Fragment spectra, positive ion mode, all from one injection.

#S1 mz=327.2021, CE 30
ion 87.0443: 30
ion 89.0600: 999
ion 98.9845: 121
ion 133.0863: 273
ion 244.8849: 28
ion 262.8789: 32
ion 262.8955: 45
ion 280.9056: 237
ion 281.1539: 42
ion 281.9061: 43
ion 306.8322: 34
Best structure, with high confidence: heptaethylene glycol, OCCOCCOCCOCCOCCOCCOCCO (C14H30O8, [M+H]+). Class: Organooxygen compounds.
Candidates for C14H30O8 [M+H]+, with the chance of each: heptaethylene glycol, OCCOCCOCCOCCOCCOCCOCCO, p=0.97; other, p=0.03
Assigned peaks: 89.0600: C4H9O2+ (*CCOCCO); 133.0863: C6H13O3+ (*CCOCCOCCO)

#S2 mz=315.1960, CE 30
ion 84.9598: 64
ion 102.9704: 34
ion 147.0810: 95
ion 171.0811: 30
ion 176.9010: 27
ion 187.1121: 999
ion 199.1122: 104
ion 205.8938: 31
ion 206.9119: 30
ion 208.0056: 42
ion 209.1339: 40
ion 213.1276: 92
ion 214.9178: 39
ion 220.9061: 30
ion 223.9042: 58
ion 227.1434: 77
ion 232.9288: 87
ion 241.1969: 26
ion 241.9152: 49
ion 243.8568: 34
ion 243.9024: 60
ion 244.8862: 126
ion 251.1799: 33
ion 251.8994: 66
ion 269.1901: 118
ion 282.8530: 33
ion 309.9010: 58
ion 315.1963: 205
Likely formula C20H26O3 ([M+H]+, ion C20H27O3+). Class: Prenol lipids.
Candidates for C20H26O3 [M+H]+, with the chance of each: CC(C)c1ccc2c(c1)C(=O)CC1C(C)(C(=O)O)CCCC21C, p=0.34; CC(C)c1ccc2c(c1)C(=O)CC1C(C)(OC=O)CCCC21C, p=0.04; other, p=0.62
Assigned peaks: 147.0810: C10H11O+; 187.1121: C13H15O+; 199.1122: C14H15O+; 213.1276: C15H17O+; 227.1434: C16H19O+; 269.1901: C19H25O+; 315.1963: C20H27O3+ (precursor)

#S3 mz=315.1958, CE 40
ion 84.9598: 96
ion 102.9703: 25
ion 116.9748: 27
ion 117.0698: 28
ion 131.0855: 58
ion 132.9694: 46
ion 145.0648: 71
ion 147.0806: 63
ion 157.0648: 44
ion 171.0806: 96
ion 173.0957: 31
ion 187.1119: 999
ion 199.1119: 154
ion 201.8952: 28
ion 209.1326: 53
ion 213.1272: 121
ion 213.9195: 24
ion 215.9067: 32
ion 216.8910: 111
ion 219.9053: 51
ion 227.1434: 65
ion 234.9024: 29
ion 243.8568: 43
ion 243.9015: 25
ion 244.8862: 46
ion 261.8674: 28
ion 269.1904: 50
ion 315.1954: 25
[M+H]+ of C20H26O3. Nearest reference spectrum 1,4a-dimethyl-9-oxo-7-propan-2-yl-3,4,10,10a-tetrahydro-2H-phenanthrene-1-carboxylic acid, CC(C)c1ccc2c(c1)C(=O)CC1C(C)(C(=O)O)CCCC21C; the fit is partial, so an isomer is as likely. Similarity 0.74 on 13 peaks.
Assigned peaks: 117.0698: C9H9+; 131.0855: C10H11+; 145.0648: C10H9O+; 147.0806: C10H11O+; 157.0648: C11H9O+; 171.0806: C12H11O+; 173.0957: C12H13O+; 187.1119: C13H15O+; 199.1119: C14H15O+; 209.1326: C16H17+; 213.1272: C15H17O+; 227.1434: C16H19O+; 269.1904: C19H25O+; 315.1954: C20H27O3+ (precursor)

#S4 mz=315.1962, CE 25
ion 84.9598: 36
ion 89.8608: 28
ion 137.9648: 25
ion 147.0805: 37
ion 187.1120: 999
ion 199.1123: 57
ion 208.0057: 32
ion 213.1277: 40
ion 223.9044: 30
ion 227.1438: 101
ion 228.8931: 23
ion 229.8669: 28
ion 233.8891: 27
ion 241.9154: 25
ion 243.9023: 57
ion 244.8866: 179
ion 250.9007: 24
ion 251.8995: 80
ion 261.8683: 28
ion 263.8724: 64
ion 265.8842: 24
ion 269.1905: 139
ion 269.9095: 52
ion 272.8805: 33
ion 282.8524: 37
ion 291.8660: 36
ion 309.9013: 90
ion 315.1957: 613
Likely formula C20H26O3 ([M+H]+, ion C20H27O3+). Class: Prenol lipids.
Candidates for C20H26O3 [M+H]+, with the chance of each: CC(C)c1ccc2c(c1)C(=O)CC1C(C)(C(=O)O)CCCC21C, p=0.34; CC(C)c1ccc2c(c1)C(=O)CC1C(C)(OC=O)CCCC21C, p=0.04; other, p=0.62
Assigned peaks: 187.1120: C13H15O+; 199.1123: C14H15O+; 227.1438: C16H19O+; 269.1905: C19H25O+; 315.1957: C20H27O3+ (precursor)

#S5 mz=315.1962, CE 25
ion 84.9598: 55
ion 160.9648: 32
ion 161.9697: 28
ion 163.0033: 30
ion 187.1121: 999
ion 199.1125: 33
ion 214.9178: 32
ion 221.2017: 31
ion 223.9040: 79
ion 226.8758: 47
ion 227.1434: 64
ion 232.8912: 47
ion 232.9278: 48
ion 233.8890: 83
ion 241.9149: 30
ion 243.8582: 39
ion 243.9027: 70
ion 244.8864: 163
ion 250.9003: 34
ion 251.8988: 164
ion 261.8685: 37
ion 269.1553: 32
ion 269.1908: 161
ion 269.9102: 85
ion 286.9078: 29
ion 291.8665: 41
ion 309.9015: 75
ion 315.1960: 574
Likely formula C20H26O3 ([M+H]+, ion C20H27O3+).
Candidates for C20H26O3 [M+H]+, with the chance of each: CC(C)c1ccc2c(c1)C(=O)CC1C(C)(C(=O)O)CCCC21C, p=0.34; CC(C)c1ccc2c(c1)C(=O)CC1C(C)(OC=O)CCCC21C, p=0.04; other, p=0.62
Assigned peaks: 187.1121: C13H15O+; 227.1434: C16H19O+; 269.1908: C19H25O+; 315.1960: C20H27O3+ (precursor)

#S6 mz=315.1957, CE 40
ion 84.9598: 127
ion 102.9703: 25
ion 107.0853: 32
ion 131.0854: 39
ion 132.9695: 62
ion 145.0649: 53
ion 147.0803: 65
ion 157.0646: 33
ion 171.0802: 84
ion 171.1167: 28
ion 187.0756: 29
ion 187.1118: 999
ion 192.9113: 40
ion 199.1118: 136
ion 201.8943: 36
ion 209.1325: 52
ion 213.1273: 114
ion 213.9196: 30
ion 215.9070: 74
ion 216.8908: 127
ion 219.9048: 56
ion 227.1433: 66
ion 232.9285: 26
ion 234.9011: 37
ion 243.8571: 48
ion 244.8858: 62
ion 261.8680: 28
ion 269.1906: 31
[M+H]+ of C20H26O3. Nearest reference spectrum 1,4a-dimethyl-9-oxo-7-propan-2-yl-3,4,10,10a-tetrahydro-2H-phenanthrene-1-carboxylic acid, CC(C)c1ccc2c(c1)C(=O)CC1C(C)(C(=O)O)CCCC21C; the fit is partial, so an isomer is as likely. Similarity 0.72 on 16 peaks.
Assigned peaks: 107.0853: C8H11+; 131.0854: C10H11+; 145.0649: C10H9O+; 147.0803: C10H11O+; 157.0646: C11H9O+; 171.0802: C12H11O+; 171.1167: C13H15+; 187.1118: C13H15O+; 199.1118: C14H15O+; 209.1325: C16H17+; 213.1273: C15H17O+; 227.1433: C16H19O+; 269.1906: C19H25O+

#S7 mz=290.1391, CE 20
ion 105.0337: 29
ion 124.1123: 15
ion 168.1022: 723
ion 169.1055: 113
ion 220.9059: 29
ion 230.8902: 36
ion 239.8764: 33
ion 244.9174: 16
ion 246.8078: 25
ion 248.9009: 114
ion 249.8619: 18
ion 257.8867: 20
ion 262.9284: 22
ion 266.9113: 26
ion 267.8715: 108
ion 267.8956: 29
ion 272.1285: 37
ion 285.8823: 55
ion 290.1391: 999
Likely formula C16H19NO4 ([M+H]+, ion C16H20NO4+).
Candidates for C16H19NO4 [M+H]+, with the chance of each: Benzoylecgonine, CN1C2CCC1C(C(=O)O)C(OC(=O)c1ccccc1)C2, p=0.26; Norcocaine, COC(=O)C1C2CCC(CC1OC(=O)c1ccccc1)N2, p=0.20; other, p=0.54
Assigned peaks: 105.0337: C7H5O+; 168.1022: C9H14NO2+; 272.1285: C16H18NO3+; 290.1391: C16H20NO4+ (precursor)

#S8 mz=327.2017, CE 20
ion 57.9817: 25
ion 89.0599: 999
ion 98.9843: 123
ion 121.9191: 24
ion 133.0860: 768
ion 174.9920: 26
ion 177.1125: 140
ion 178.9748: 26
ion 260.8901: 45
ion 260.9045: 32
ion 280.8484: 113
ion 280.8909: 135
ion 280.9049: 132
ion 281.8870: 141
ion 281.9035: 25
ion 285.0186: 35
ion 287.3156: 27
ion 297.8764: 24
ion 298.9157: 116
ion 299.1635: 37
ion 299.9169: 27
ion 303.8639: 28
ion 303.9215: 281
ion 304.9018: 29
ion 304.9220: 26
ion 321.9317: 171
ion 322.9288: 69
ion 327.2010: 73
Best structure, with high confidence: heptaethylene glycol, OCCOCCOCCOCCOCCOCCOCCO (C14H30O8, [M+H]+).
Candidates for C14H30O8 [M+H]+, with the chance of each: heptaethylene glycol, OCCOCCOCCOCCOCCOCCOCCO, p=0.91; other, p=0.09
Assigned peaks: 89.0599: C4H9O2+ (*CCOCCO); 133.0860: C6H13O3+ (*CCOCCOCCO); 177.1125: C8H17O4+ (*CCOCCOCCOCCO); 327.2010: C14H31O8+ (precursor)

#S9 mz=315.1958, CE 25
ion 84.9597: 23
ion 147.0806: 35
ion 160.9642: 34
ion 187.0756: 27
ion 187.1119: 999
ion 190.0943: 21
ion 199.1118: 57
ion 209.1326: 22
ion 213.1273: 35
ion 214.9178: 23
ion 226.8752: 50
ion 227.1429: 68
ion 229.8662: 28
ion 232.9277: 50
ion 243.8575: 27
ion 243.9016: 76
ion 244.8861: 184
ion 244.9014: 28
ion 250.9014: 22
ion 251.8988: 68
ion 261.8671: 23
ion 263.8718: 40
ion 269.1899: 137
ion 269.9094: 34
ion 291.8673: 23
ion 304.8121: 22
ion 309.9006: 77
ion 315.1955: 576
Likely formula C20H26O3 ([M+H]+, ion C20H27O3+).
Candidates for C20H26O3 [M+H]+, with the chance of each: CC(C)c1ccc2c(c1)C(=O)CC1C(C)(C(=O)O)CCCC21C, p=0.34; CC(C)c1ccc2c(c1)C(=O)CC1C(C)(OC=O)CCCC21C, p=0.04; other, p=0.62
Assigned peaks: 187.1119: C13H15O+; 199.1118: C14H15O+; 227.1429: C16H19O+; 269.1899: C19H25O+; 315.1955: C20H27O3+ (precursor)

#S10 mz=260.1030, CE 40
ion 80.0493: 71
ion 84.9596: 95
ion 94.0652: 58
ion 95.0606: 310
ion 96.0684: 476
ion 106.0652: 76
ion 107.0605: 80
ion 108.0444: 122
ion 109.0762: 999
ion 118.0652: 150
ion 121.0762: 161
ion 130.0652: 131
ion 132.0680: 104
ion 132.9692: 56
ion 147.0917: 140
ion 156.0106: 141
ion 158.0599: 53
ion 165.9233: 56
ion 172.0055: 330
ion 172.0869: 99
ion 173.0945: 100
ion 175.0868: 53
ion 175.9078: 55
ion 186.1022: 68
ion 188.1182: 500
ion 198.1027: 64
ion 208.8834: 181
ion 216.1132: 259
Likely formula C13H13N3O3 ([M+H]+, ion C13H14N3O3+).
Assigned peaks: 80.0493: C5H6N+; 94.0652: C6H8N+; 95.0606: C5H7N2+; 106.0652: C7H8N+; 107.0605: C6H7N2+; 108.0444: C6H6NO+; 109.0762: C6H9N2+; 118.0652: C8H8N+; 121.0762: C7H9N2+; 130.0652: C9H8N+; 132.0680: C8H8N2+•; 147.0917: C9H11N2+; 158.0599: C10H8NO+; 172.0869: C10H10N3+; 175.0868: C10H11N2O+; 186.1022: C11H12N3+; 188.1182: C11H14N3+; 198.1027: C12H12N3+; 216.1132: C12H14N3O+

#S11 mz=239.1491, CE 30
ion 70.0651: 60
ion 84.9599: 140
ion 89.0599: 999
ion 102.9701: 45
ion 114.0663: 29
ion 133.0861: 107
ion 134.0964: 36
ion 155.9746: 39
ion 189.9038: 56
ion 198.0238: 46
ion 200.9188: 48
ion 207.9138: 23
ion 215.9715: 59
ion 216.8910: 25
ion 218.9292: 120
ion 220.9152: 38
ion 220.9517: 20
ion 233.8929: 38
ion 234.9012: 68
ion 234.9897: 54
Likely formula C10H22O6 ([M+H]+, ion C10H23O6+).
Candidates for C10H22O6 [M+H]+, with the chance of each: pentaethylene glycol, OCCOCCOCCOCCOCCO, p=0.43; 2-[2-[1-[2-(2-hydroxyethoxy)ethoxy]ethoxy]ethoxy]ethanol, CC(OCCOCCO)OCCOCCO, p=0.03; other, p=0.54
Assigned peaks: 89.0599: C4H9O2+; 133.0861: C6H13O3+

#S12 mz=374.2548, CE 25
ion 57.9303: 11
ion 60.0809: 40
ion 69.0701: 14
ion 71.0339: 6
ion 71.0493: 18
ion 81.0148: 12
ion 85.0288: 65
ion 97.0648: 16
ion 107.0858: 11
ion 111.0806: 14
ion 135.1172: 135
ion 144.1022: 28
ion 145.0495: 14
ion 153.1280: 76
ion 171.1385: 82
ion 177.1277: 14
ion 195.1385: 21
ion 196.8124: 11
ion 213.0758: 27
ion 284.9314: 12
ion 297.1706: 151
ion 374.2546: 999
CAR 12:1;O2, C19H35NO6, [M+H]+; acylcarnitine by its class-specific fragments. The places of the oxygens and of any double bond are not determined.
Assigned peaks: 60.0809: C3H10N+; 69.0701: C5H9+; 71.0493: C4H7O+; 85.0288: C4H5O2+; 97.0648: C6H9O+; 107.0858: C8H11+; 111.0806: C7H11O+; 135.1172: C10H15+; 144.1022: C7H14NO2+; 145.0495: C6H9O4+; 153.1280: C10H17O+; 171.1385: C10H19O2+; 177.1277: C12H17O+; 195.1385: C12H19O2+; 297.1706: C16H25O5+; 374.2546: C19H36NO6+ (precursor)

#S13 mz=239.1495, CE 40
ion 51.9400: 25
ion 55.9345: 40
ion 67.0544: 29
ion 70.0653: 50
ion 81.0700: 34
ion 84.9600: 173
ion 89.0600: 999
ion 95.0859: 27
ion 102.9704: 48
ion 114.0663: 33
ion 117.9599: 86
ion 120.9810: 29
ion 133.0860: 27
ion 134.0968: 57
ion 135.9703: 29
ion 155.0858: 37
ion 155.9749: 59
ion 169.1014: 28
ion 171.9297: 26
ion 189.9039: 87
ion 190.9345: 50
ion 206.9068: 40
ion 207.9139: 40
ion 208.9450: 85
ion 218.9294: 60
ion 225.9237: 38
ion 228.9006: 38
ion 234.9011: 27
Likely formula C10H22O6 ([M+H]+, ion C10H23O6+).
Candidates for C10H22O6 [M+H]+, with the chance of each: pentaethylene glycol, OCCOCCOCCOCCOCCO, p=0.43; other, p=0.57
Assigned peaks: 89.0600: C4H9O2+

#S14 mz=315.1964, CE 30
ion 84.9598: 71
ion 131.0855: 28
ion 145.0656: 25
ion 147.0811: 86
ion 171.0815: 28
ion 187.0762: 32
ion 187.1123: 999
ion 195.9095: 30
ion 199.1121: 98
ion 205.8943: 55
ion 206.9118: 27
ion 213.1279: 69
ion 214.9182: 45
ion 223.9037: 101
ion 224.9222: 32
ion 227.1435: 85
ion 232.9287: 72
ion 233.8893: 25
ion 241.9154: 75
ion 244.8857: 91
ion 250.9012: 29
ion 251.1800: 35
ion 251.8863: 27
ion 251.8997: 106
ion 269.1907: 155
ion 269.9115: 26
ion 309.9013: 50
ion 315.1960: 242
Likely formula C20H26O3 ([M+H]+, ion C20H27O3+). Class: Prenol lipids.
Candidates for C20H26O3 [M+H]+, with the chance of each: CC(C)c1ccc2c(c1)C(=O)CC1C(C)(C(=O)O)CCCC21C, p=0.34; CC(C)c1ccc2c(c1)C(=O)CC1C(C)(OC=O)CCCC21C, p=0.04; other, p=0.62
Assigned peaks: 147.0811: C10H11O+; 187.1123: C13H15O+; 199.1121: C14H15O+; 213.1279: C15H17O+; 227.1435: C16H19O+; 269.1907: C19H25O+; 315.1960: C20H27O3+ (precursor)

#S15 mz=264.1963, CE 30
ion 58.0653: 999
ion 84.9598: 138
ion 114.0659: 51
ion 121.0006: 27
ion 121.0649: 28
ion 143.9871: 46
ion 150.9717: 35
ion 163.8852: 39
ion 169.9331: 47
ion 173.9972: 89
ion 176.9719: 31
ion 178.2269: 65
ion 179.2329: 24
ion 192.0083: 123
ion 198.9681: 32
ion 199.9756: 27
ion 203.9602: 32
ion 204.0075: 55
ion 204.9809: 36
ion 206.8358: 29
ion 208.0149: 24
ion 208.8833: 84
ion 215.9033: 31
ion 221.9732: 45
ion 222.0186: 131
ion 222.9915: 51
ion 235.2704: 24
Likely formula C16H25NO2 ([M+H]+, ion C16H26NO2+).
Candidates for C16H25NO2 [M+H]+, with the chance of each: Tramadol, COc1cccc(C2(O)CCCCC2CN(C)C)c1, p=0.26; Desvenlafaxine, CN(C)CC(c1ccc(O)cc1)C1(O)CCCCC1, p=0.05; other, p=0.69
Assigned peaks: 58.0653: C3H8N+

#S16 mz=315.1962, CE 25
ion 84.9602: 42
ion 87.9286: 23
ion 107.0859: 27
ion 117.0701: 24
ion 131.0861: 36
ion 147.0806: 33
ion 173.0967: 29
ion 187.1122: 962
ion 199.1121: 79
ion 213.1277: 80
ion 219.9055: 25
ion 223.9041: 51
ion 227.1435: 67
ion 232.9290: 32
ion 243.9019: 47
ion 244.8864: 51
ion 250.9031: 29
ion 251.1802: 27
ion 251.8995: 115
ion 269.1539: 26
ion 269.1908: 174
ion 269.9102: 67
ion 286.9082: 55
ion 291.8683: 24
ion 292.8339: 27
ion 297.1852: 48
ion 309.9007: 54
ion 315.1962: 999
Likely formula C20H26O3 ([M+H]+, ion C20H27O3+).
Candidates for C20H26O3 [M+H]+, with the chance of each: CC(C)c1ccc2c(c1)C(=O)CC1C(C)(C(=O)O)CCCC21C, p=0.34; CC(C)c1ccc2c(c1)C(=O)CC1C(C)(OC=O)CCCC21C, p=0.04; other, p=0.62
Assigned peaks: 187.1122: C13H15O+; 199.1121: C14H15O+; 213.1277: C15H17O+; 227.1435: C16H19O+; 269.1908: C19H25O+; 297.1852: C20H25O2+; 315.1962: C20H27O3+ (precursor)

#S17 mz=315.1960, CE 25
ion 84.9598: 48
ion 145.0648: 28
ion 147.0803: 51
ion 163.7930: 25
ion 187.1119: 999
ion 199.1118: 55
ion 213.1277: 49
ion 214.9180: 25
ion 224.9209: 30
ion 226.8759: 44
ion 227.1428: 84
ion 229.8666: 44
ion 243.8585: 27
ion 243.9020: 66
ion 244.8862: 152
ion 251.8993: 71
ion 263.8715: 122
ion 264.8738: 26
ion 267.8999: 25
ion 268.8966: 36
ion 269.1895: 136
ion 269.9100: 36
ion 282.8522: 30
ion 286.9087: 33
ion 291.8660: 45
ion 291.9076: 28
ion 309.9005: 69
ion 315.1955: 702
Likely formula C20H26O3 ([M+H]+, ion C20H27O3+). Class: Prenol lipids.
Candidates for C20H26O3 [M+H]+, with the chance of each: CC(C)c1ccc2c(c1)C(=O)CC1C(C)(C(=O)O)CCCC21C, p=0.33; CC(C)c1ccc2c(c1)C(=O)CC1C(C)(OC=O)CCCC21C, p=0.04; other, p=0.63
Assigned peaks: 147.0803: C10H11O+; 187.1119: C13H15O+; 199.1118: C14H15O+; 213.1277: C15H17O+; 227.1428: C16H19O+; 269.1895: C19H25O+; 315.1955: C20H27O3+ (precursor)

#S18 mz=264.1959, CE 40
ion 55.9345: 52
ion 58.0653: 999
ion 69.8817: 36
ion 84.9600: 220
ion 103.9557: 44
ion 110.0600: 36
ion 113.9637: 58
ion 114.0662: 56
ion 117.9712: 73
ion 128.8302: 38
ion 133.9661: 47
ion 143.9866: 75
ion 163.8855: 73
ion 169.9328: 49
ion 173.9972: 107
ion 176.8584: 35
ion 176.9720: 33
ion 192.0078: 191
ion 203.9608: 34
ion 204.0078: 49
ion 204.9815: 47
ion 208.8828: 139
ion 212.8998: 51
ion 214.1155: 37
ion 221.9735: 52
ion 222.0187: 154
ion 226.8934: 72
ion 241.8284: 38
Likely formula C16H25NO2 ([M+H]+, ion C16H26NO2+).
Candidates for C16H25NO2 [M+H]+, with the chance of each: Tramadol, COc1cccc(C2(O)CCCCC2CN(C)C)c1, p=0.26; Desvenlafaxine, CN(C)CC(c1ccc(O)cc1)C1(O)CCCCC1, p=0.05; other, p=0.69
Assigned peaks: 58.0653: C3H8N+

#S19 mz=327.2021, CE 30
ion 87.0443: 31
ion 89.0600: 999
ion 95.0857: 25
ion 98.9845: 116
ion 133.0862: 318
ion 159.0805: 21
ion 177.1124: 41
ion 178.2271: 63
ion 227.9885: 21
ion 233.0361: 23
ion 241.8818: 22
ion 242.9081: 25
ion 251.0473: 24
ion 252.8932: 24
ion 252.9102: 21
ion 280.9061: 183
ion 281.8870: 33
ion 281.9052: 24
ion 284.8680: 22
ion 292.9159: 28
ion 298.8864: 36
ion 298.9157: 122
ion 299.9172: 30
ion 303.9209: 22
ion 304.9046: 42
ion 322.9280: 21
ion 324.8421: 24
Best structure, with high confidence: heptaethylene glycol, OCCOCCOCCOCCOCCOCCOCCO (C14H30O8, [M+H]+).
Candidates for C14H30O8 [M+H]+, with the chance of each: heptaethylene glycol, OCCOCCOCCOCCOCCOCCOCCO, p=0.94; other, p=0.06
Assigned peaks: 89.0600: C4H9O2+ (*CCOCCO); 133.0862: C6H13O3+ (*CCOCCOCCO); 177.1124: C8H17O4+ (*CCOCCOCCOCCO)

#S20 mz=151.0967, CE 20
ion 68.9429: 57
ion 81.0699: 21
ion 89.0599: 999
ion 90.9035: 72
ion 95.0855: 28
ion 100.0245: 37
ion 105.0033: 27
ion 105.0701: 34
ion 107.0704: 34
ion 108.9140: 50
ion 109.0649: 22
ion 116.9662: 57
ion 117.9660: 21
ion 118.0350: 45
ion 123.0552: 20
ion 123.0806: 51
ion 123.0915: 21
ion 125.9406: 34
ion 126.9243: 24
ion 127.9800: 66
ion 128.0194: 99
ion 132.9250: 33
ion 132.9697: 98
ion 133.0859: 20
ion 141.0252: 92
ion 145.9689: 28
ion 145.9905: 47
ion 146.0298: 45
Likely formula C6H14O4 ([M+H]+, ion C6H15O4+).
Candidates for C6H14O4 [M+H]+, with the chance of each: Triethylene glycol, OCCOCCOCCO, p=0.46; other, p=0.54
Assigned peaks: 89.0599: C4H9O2+

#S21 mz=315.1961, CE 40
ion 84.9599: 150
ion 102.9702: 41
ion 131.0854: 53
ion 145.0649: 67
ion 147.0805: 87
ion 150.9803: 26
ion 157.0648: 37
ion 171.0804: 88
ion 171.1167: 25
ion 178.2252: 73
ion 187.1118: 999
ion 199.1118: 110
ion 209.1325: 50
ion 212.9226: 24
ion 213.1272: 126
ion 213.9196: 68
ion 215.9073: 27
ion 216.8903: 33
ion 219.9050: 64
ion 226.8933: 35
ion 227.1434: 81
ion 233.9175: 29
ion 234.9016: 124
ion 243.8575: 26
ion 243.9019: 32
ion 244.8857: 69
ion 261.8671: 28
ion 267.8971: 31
Level 3: C20H26O3 | [M+H]+ | 1,4a-dimethyl-9-oxo-7-propan-2-yl-3,4,10,10a-tetrahydro-2H-phenanthrene-1-carboxylic acid or isomer | c1cc(C(C)C)cc2c1C1(C)CCCC(C)(C(=O)O)C1CC2=O. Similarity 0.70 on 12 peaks.
Assigned peaks: 131.0854: C10H11+; 145.0649: C10H9O+; 147.0805: C10H11O+; 157.0648: C11H9O+; 171.0804: C12H11O+; 171.1167: C13H15+; 187.1118: C13H15O+; 199.1118: C14H15O+; 209.1325: C16H17+; 213.1272: C15H17O+; 227.1434: C16H19O+

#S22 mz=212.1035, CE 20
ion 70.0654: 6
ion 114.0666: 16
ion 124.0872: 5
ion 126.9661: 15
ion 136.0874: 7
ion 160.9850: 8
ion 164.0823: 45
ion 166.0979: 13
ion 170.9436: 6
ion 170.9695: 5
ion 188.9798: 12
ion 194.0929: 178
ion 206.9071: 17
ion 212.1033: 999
Likely formula C9H13N3O3 ([M+H]+, ion C9H14N3O3+).
Assigned peaks: 114.0666: C4H8N3O+; 164.0823: C8H10N3O+; 166.0979: C8H12N3O+; 194.0929: C9H12N3O2+; 212.1033: C9H14N3O3+ (precursor)

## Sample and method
Organism listed for the study: Homo sapiens
Title: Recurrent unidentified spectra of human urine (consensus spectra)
